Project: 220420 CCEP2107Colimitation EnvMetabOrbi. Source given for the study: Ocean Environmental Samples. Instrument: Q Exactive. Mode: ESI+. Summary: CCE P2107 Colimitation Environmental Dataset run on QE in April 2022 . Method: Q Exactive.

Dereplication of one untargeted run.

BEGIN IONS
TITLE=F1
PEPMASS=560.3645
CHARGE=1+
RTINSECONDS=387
87.044 39
87.081 19
89.060 316 C4H9O2+
97.065 60 C6H9O+
99.044 48 C5H7O2+
109.065 12
117.055 20
123.081 13
129.091 999 C7H13O2+
131.071 15
133.086 235 C6H13O3+
141.091 279 C8H13O2+
151.076 13
155.107 208 C9H15O2+
177.112 61 C8H17O4+
182.154 14
415.254 38
528.332 20
END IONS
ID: Likely formula C25H50O12 ([M+NH4]+, ion C25H54NO12+).

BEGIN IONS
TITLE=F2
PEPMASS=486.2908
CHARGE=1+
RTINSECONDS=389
89.060 72 C4H9O2+
99.044 58 C5H7O2+
101.060 93 C5H9O2+
115.076 999 C6H11O2+
117.055 737 C5H9O3+
127.076 235 C7H11O2+
141.091 715 C8H13O2+
161.081 73 C7H13O4+
373.166 65
391.180 62
401.158 57
405.198 60
419.174 68
433.187 89
437.189 68
451.203 122
454.280 79
486.289 59 precursor
END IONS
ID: Likely formula C21H40O11 ([M+NH4]+, ion C21H44NO11+). Likely class: Carboxylic acids and derivatives.

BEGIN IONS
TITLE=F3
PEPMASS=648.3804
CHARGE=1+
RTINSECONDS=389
87.044 34
89.060 110 C4H9O2+
95.049 10
99.044 16
101.060 207 C5H9O2+
103.039 13
113.060 468 C6H9O2+
117.055 999 C5H9O3+
117.091 18
133.086 67 C6H13O3+
145.086 191 C7H13O3+
157.086 20
161.081 113 C7H13O4+
177.113 21
245.136 10
249.131 12
648.382 45 precursor
END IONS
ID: Likely formula C28H54O15 ([M+NH4]+, ion C28H58NO15+). Likely class: Carboxylic acids and derivatives.
Structure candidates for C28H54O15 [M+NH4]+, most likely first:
CCOC(=O)CCOCCOCCOCCOCCOCCOCCOCCOCCOCCOCCOCC(=O)OC 11%
COC(=O)CCOCCOCCOCCOCCOCCOCCOCCOCCOCCOCCOCCC(=O)OC 7%
COC(=O)COCCOCCOCCOCCOCCOCCOCCOCCOCCOCCOCCOCC1CO1 (in silico) 6%
CCOC(=O)CCOCCOCCOCCOCCOCCOCCOCCOCCOCCOCCOCCC(=O)O 4%
not listed 72%

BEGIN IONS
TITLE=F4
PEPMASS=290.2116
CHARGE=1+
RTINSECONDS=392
81.070 182 C6H9+
91.054 899 C7H7+
95.086 184 C7H11+
105.070 194 C8H9+
109.101 177 C8H13+
117.070 860 C9H9+
123.117 135 C9H15+
129.070 238 C10H9+
131.086 932 C10H11+
141.070 121 C11H9+
143.086 238 C11H11+
145.101 159 C11H13+
181.101 224
237.164 379 C18H21+ (2 H2O + NH3 lost)
240.139 145
255.175 172 C18H23O+ (H2O + NH3 lost)
272.201 297 C18H26NO+ (H2O lost)
290.212 999 precursor
END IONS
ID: Ion formula C18H28NO2+; adduct and structure open.

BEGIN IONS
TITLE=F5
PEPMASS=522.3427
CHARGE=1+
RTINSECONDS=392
81.070 42 C6H9+
93.070 59 C7H9+
95.049 59 C6H7O+
95.086 43 C7H11+
99.044 46 C5H7O2+
107.085 50 C8H11+
109.065 52 C7H9O+
110.097 448 C7H12N+
119.086 45 C9H11+
133.101 43 C10H13+
416.316 67 C26H42NO3+
434.327 140 C26H44NO4+ (C3H4O3 lost)
469.172 41
487.187 87
487.239 48
504.331 158 C29H46NO6+ (H2O lost)
505.198 46
522.344 999 precursor
END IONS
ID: Ion formula C29H48NO7+; adduct and structure open.

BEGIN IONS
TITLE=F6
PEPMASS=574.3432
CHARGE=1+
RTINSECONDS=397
87.044 83 C4H7O2+
87.081 24
89.060 142 C4H9O2+
97.065 73 C6H9O+
99.044 73 C5H7O2+
103.039 286 C4H7O3+
109.065 20
117.055 491 C5H9O3+
129.091 983 C7H13O2+
131.071 28
133.086 111 C6H13O3+
141.091 999 C8H13O2+
147.065 34
155.107 180 C9H15O2+
161.081 58 C7H13O4+
177.113 26
429.235 25
574.350 27 precursor
END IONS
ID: Likely formula C25H48O13 ([M+NH4]+, ion C25H52NO13+). Likely class: Carboxylic acids and derivatives.
Structure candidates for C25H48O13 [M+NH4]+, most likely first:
COC(=O)COCCOCCOCCOCCOCCOCCOCCOCCOCC(=O)OC(C)(C)C 11%
not listed 89%

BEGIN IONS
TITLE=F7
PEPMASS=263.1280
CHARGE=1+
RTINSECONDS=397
109.029 999 C6H5O2+
119.086 39
151.076 39
157.101 57 C12H13+
161.096 50 C11H13O+
171.117 38
175.076 39
175.112 51 C12H15O+ (C3H4O3 lost)
185.096 50 C13H13O+ (C2H6O3 lost)
189.091 47 C12H13O2+ (C3H6O2 lost)
189.127 41 C13H17O+ (C2H2O3 lost)
203.070 45 C12H11O3+ (C3H8O lost)
203.106 98 C13H15O2+ (C2H4O2 lost)
217.122 98 C14H17O2+ (CH2O2 lost)
231.099 38
245.117 104 C15H17O3+ (H2O lost)
245.154 51
263.128 735 precursor
END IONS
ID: Ion formula C15H19O4+; adduct and structure open.

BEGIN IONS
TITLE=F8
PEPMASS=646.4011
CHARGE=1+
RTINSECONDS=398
81.070 85 C6H9+
87.044 142 C4H7O2+
89.060 806 C4H9O2+
99.044 999 C5H7O2+
99.080 194 C6H11O+
107.085 26
131.071 41 C6H11O3+
133.086 581 C6H13O3+
143.071 41 C7H11O3+
143.107 75 C8H15O2+
177.112 126 C8H17O4+
187.133 38
215.128 41 C11H19O4+
231.159 28
283.175 27
347.208 38
391.234 59
629.374 46 C29H57O14+ (NH3 lost)
END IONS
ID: Likely formula C29H56O14 ([M+NH4]+, ion C29H60NO14+). Likely class: Carboxylic acids and derivatives.
Structure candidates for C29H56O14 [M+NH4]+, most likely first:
C#CCOCCOCCOCCOCCOCCOCCOCCOCCOCCOCCOCCOCCOCCO 21%
not listed 79%

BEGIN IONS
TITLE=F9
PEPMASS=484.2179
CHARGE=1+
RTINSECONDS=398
95.049 323 C6H7O+
104.107 999
325.143 325 C20H21O4+
343.154 381 C20H23O5+
357.170 368 C21H25O5+
371.148 519 C21H23O6+
371.187 358 C22H27O5+
385.164 322
389.157 547
403.173 484
417.148 462
421.187 441 C22H29O8+ (CH5NO2 lost)
431.168 487
431.218 379
435.160 490
449.171 820
449.224 390
467.189 320
END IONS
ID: Ion formula C23H34NO10+; adduct and structure open.

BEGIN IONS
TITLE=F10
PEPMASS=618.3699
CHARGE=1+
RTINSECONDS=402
87.044 27
89.060 70 C4H9O2+
97.065 26
99.044 65 C5H7O2+
103.039 63 C4H7O3+
104.107 23
115.075 22
117.055 669 C5H9O3+
123.081 11
129.091 193 C7H13O2+
133.086 53 C6H13O3+
141.091 999 C8H13O2+
155.107 21
161.081 66 C7H13O4+
177.112 12
184.073 42
185.117 22
END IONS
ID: Likely formula C27H52O14 ([M+NH4]+, ion C27H56NO14+). Likely class: Carboxylic acids and derivatives.

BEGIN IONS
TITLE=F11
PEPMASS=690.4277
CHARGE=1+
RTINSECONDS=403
81.070 78 C6H9+
87.044 125 C4H7O2+
89.060 719 C4H9O2+
99.044 999 C5H7O2+
99.080 148 C6H11O+
113.096 27
117.055 35
131.070 23
133.086 473 C6H13O3+
137.060 34
143.070 36
143.107 70 C8H15O2+
177.112 104 C8H17O4+
187.132 44 C10H19O3+
215.128 68 C11H19O4+
231.159 27
391.235 27
673.401 26
END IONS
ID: Likely formula C31H60O15 ([M+NH4]+, ion C31H64NO15+). Likely class: Organooxygen compounds.
Structure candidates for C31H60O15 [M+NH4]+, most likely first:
C#CCOCCOCCOCCOCCOCCOCCOCCOCCOCCOCCOCCOCCOCCOCCO 19%
C=CC(=O)OCCOCCOCCOCCOCCOCCOCCOCCOCCOCCOCCOCCOCCOCC 6%
not listed 75%

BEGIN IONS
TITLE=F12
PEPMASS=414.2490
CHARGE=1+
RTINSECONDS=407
83.049 324 C5H7O+
95.049 310 C6H7O+
95.086 280 C7H11+
97.065 172 C6H9O+
107.086 168 C8H11+
109.065 247 C7H9O+
123.081 204 C8H11O+
125.060 367 C7H9O2+
137.096 218 C9H13O+
139.112 225 C9H15O+
143.070 426 C7H11O3+
165.091 572 C10H13O2+
183.102 999 C10H15O3+
201.112 339 C10H17O4+
207.102 188 C12H15O3+
214.144 280 C11H20NO3+
285.185 166 C19H25O2+
379.176 178
END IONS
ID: Likely formula C21H35NO7 ([M+H]+, ion C21H36NO7+).

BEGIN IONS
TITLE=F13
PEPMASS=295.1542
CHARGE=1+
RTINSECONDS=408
83.086 489 C6H11+
105.070 207 C8H9+
111.044 225 C6H7O2+
111.081 312 C7H11O+
121.101 406 C9H13+
129.091 999 C7H13O2+
149.023 515 C8H5O3+
175.112 262 C12H15O+
189.127 290 C13H17O+
191.107 306 C12H15O2+
217.122 424 C14H17O2+ (C2H6O3 lost)
231.138 499 C15H19O2+ (CH2O2 + H2O lost)
235.133 206 C14H19O3+ (C2H4O2 lost)
249.149 290 C15H21O3+ (CH2O2 lost)
259.133 352 C16H19O3+ (2 H2O lost)
263.128 230 C15H19O4+ (CH4O lost)
277.144 528 C16H21O4+ (H2O lost)
295.155 338 precursor
END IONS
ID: Likely formula C16H22O5 ([M+H]+, ion C16H23O5+).

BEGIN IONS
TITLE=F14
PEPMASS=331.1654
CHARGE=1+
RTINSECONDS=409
106.065 44 C7H8N+
107.086 47 C8H11+
111.080 54 C7H11O+
136.076 176 C8H10NO+
148.076 418 C9H10NO+
169.086 146 C9H13O3+
174.091 62 C11H12NO+
176.071 57 C10H10NO2+
180.102 999 C10H14NO2+
194.081 140 C10H12NO3+
208.097 677 C11H14NO3+
211.133 40 C12H19O3+
229.133 43 C14H17N2O+
253.143 65 C14H21O4+ (C4H2N2 lost)
271.154 290
285.149 45
299.138 106
303.170 45 C17H23N2O3+ (CO lost)
END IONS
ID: Ion formula C18H23N2O4+; adduct and structure open.

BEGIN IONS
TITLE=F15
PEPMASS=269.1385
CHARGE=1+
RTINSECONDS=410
83.049 382 C5H7O+
107.086 147 C8H11+
131.086 256 C10H11+
135.080 341 C9H11O+
149.096 335 C10H13O+
155.086 144 C12H11+
159.081 241 C11H11O+
163.076 346 C10H11O2+
173.096 182 C12H13O+ (C2H8O4 lost)
177.091 543 C11H13O2+ (C3H8O3 lost)
191.107 171 C12H15O2+ (C2H6O3 lost)
195.102 668 C11H15O3+ (C3H6O2 lost)
201.091 257 C13H13O2+ (CH8O3 lost)
205.086 294 C12H13O3+ (C2H8O2 lost)
209.117 475 C12H17O3+ (C2H4O2 lost)
219.102 241 C13H15O3+ (CH6O2 lost)
233.154 104
237.112 999 C13H17O4+ (CH4O lost)
END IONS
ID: Ion formula C14H21O5+; adduct and structure open.

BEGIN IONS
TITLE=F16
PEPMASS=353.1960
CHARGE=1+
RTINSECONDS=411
81.070 57 C6H9+
83.086 82 C6H11+
93.070 184 C7H9+
95.049 149 C6H7O+
95.086 142 C7H11+
97.065 160 C6H9O+
109.065 102 C7H9O+
111.081 352 C7H11O+
119.086 80 C9H11+
121.065 103 C8H9O+
139.075 999 C8H11O2+
145.101 67 C11H13+
157.086 885 C8H13O3+
165.091 124 C10H13O2+
215.107 61
275.129 64 C16H19O4+ (C3H10O2 lost)
303.160 57 C18H23O4+ (CH6O2 lost)
336.153 68
END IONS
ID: Likely formula C19H28O6 ([M+H]+, ion C19H29O6+).

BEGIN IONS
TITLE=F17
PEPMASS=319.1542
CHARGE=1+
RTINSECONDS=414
95.049 307 C6H7O+
121.065 334 C8H9O+
147.081 300 C10H11O+
154.086 280
155.070 334 C8H11O3+
177.091 289 C11H13O2+
199.112 374 C14H15O+
213.128 412 C15H17O+
227.143 247 C16H19O+ (C2H4O4 lost)
237.111 338
241.122 564 C16H17O2+ (C2H6O3 lost)
255.138 534 C17H19O2+ (CH2O2 + H2O lost)
259.133 526 C16H19O3+ (C2H4O2 lost)
273.149 389 C17H21O3+ (CH2O2 lost)
283.133 276 C18H19O3+ (2 H2O lost)
301.144 999 C18H21O4+ (H2O lost)
301.179 274
319.154 956 precursor
END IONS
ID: Ion formula C18H23O5+; adduct and structure open.

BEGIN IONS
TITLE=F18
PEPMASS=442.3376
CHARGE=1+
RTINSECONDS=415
83.086 66 C6H11+
87.044 62 C4H7O2+
89.060 420 C4H9O2+
99.044 400 C5H7O2+
111.081 65 C7H11O+
115.075 86 C6H11O2+
117.091 587 C6H13O2+
133.086 350 C6H13O3+
143.107 165 C8H15O2+
169.122 999 C10H17O2+
175.133 242 C9H19O3+
177.112 68 C8H17O4+
233.175 98 C12H25O4+
329.138 62
347.149 72
393.151 84
407.169 117
425.311 70 C21H45O8+ (NH3 lost)
END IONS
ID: Likely formula C21H44O8 ([M+NH4]+, ion C21H48NO8+).

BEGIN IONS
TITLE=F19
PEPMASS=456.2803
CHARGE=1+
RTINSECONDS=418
89.060 74 C4H9O2+
97.065 61 C6H9O+
99.044 29
117.055 324 C5H9O3+
129.091 999 C7H13O2+
131.070 42 C6H11O3+
133.086 48 C6H13O3+
141.091 143 C8H13O2+
161.081 31
311.168 65
343.153 29
361.164 35
375.181 31
389.158 40
403.171 35
407.173 37
421.184 53
456.278 33 precursor
END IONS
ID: Likely formula C20H38O10 ([M+NH4]+, ion C20H42NO10+). Likely class: Carboxylic acids and derivatives.

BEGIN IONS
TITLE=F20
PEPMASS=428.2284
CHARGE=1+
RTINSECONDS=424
89.060 265 C4H9O2+
115.075 999 C6H11O2+
117.055 892 C5H9O3+
127.075 307 C7H11O2+
287.164 214 C18H23O3+
301.143 228 C18H21O4+
315.159 392 C19H23O4+
333.133 255 C18H21O6+ (C3H13NO2 lost)
333.170 354 C19H25O5+ (C2H9NO3 lost)
343.154 257 C20H23O5+ (CH11NO3 lost)
347.148 213 C19H23O6+ (C2H11NO2 lost)
347.186 312 C20H27O5+ (CH7NO3 lost)
361.165 376 C20H25O6+ (CH9NO2 lost)
365.159 216 C19H25O7+ (C2H9NO lost)
375.180 354 C21H27O6+ (2 H2O + NH3 lost)
379.176 326 C20H27O7+ (CH7NO lost)
393.152 281
393.191 581 C21H29O7+ (H2O + NH3 lost)
END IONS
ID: Likely formula C21H30O8 ([M+NH4]+, ion C21H34NO8+).

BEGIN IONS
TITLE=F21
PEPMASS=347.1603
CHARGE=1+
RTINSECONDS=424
107.086 50 C8H11+
135.080 70 C9H11O+
210.091 47 C14H12NO+
227.118 85 C14H15N2O+
241.097 188 C14H13N2O2+
241.123 50 C16H17O2+
255.113 999 C15H15N2O2+ (C3H8O3 lost)
255.137 52
269.154 65
280.127 57
283.108 854 C16H15N2O3+ (C2H8O2 lost)
283.168 62
301.117 86
301.177 49
311.165 52
315.133 373 C17H19N2O4+ (CH4O lost)
329.139 46
329.175 119
END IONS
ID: Likely formula C18H22N2O5 ([M+H]+, ion C18H23N2O5+).

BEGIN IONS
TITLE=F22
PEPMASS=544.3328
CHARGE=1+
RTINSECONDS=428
87.044 16
87.081 24
89.060 117 C4H9O2+
97.065 55 C6H9O+
99.044 15
117.055 440 C5H9O3+
129.091 999 C7H13O2+
133.086 84 C6H13O3+
141.091 139 C8H13O2+
161.081 46 C7H13O4+
177.113 20
184.074 10
399.223 35
480.297 17
544.335 42 precursor
END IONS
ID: Likely formula C24H46O12 ([M+NH4]+, ion C24H50NO12+).

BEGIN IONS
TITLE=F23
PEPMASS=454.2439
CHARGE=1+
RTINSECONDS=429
313.143 404
341.139 369 C20H21O5+
341.175 526 C21H25O4+
355.191 419 C22H27O4+ (CH9NO4 lost)
359.148 506 C20H23O6+ (C3H13NO2 lost)
359.186 372 C21H27O5+ (C2H9NO3 lost)
373.164 443
373.202 508 C22H29O5+ (CH7NO3 lost)
377.157 344
387.142 442
387.181 556 C22H27O6+ (CH9NO2 lost)
391.172 550
401.199 808
405.145 460
405.201 398
419.167 723
419.208 999 C23H31O7+ (H2O + NH3 lost)
437.172 653
END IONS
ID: Likely formula C23H32O8 ([M+NH4]+, ion C23H36NO8+).

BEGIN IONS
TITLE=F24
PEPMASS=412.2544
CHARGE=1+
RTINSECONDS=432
87.081 26
89.060 37
97.065 64 C6H9O+
101.060 146 C5H9O2+
117.055 294 C5H9O3+
129.091 999 C7H13O2+
133.086 42 C6H13O3+
141.091 273 C8H13O2+
161.081 37
267.144 52 C11H23O7+
317.138 26
345.170 22
349.165 25
359.186 23
363.143 27
377.159 43
377.197 37
395.169 29
END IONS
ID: Likely formula C18H34O9 ([M+NH4]+, ion C18H38NO9+). Likely class: Carboxylic acids and derivatives.

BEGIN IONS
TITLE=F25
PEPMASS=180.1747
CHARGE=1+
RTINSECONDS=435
81.070 82 C6H9+ (C6H13N lost)
84.081 38 C5H10N+ (C7H12 lost)
93.070 84 C7H9+ (C5H13N lost)
95.086 98 C7H11+ (C5H11N lost)
96.081 40 C6H10N+ (C6H12 lost)
106.073 35
107.086 70 C8H11+ (C4H11N lost)
120.081 41
120.089 40
121.102 76 C9H13+ (C3H9N lost)
124.112 50 C8H14N+ (C4H8 lost)
134.105 70
135.116 38 C10H15+ (C2H7N lost)
138.128 36 C9H16N+ (C3H6 lost)
148.076 35
152.116 42
163.148 51 C12H19+ (NH3 lost)
180.175 999 precursor
END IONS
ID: Ion formula C12H22N+; adduct and structure open.

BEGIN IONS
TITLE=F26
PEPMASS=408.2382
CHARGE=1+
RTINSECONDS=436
131.086 176 C10H11+
211.148 411 C16H19+
213.164 108 C16H21+
255.174 250 C18H23O+
273.185 632 C18H25O2+
287.201 126 C19H27O2+
313.143 135 C19H21O4+ (C3H13NO2 lost)
327.159 125 C20H23O4+ (C2H11NO2 lost)
345.169 153 C20H25O5+ (C2H9NO lost)
345.207 152 C21H29O4+ (CH5NO2 lost)
347.222 999 C21H31O4+ (CH3NO2 lost)
355.154 120
355.192 110 C22H27O4+ (2 H2O + NH3 lost)
359.149 122
373.164 307
373.203 193
391.175 310
391.214 170
END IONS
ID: Likely formula C22H30O6 ([M+NH4]+, ion C22H34NO6+).

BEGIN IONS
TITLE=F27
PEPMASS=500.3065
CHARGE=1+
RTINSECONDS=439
87.044 14
87.081 28
89.060 76 C4H9O2+
97.065 65 C6H9O+
99.044 16
101.060 15
117.055 401 C5H9O3+
129.091 999 C7H13O2+
133.086 64 C6H13O3+
141.091 312 C8H13O2+
161.081 45 C7H13O4+
177.113 12
355.196 35
500.307 37 precursor
END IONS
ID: Likely formula C22H42O11 ([M+NH4]+, ion C22H46NO11+). Likely class: Carboxylic acids and derivatives.

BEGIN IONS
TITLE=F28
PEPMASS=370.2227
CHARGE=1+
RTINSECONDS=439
187.112 77 C13H15O+
205.123 123 C13H17O2+
215.107 70
233.118 145
251.128 111 C14H19O4+
261.112 42
275.128 42 C16H19O4+ (C3H13NO2 lost)
289.144 36
289.180 58 C18H25O3+ (CH7NO3 lost)
293.138 38
307.154 64 C17H23O5+ (C2H9NO lost)
317.175 72 C19H25O4+ (2 H2O + NH3 lost)
321.133 49
335.150 76
335.186 999 C19H27O5+ (H2O + NH3 lost)
353.159 75
353.196 130 C19H29O6+ (NH3 lost)
370.226 44 precursor
END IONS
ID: Likely formula C19H28O6 ([M+NH4]+, ion C19H32NO6+).

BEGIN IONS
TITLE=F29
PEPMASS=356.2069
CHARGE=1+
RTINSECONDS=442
214.159 222 C15H20N+
229.183 385 C16H23N+•
233.154 194 C15H21O2+
243.138 280 C16H19O2+
247.133 221 C15H19O3+
261.149 341 C16H21O3+ (C2H9NO3 lost)
275.164 405 C17H23O3+ (CH7NO3 lost)
279.159 217 C16H23O4+ (C2H7NO2 lost)
289.144 287 C17H21O4+ (CH9NO2 lost)
293.138 227 C16H21O5+ (C2H9NO lost)
293.175 396 C17H25O4+ (CH5NO2 lost)
303.159 334 C18H23O4+ (2 H2O + NH3 lost)
307.117 268
307.154 340 C17H23O5+ (CH7NO lost)
321.133 266
321.170 999 C18H25O5+ (H2O + NH3 lost)
339.143 256
339.180 700 C18H27O6+ (NH3 lost)
END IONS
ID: Ion formula C18H30NO6+; adduct and structure open.
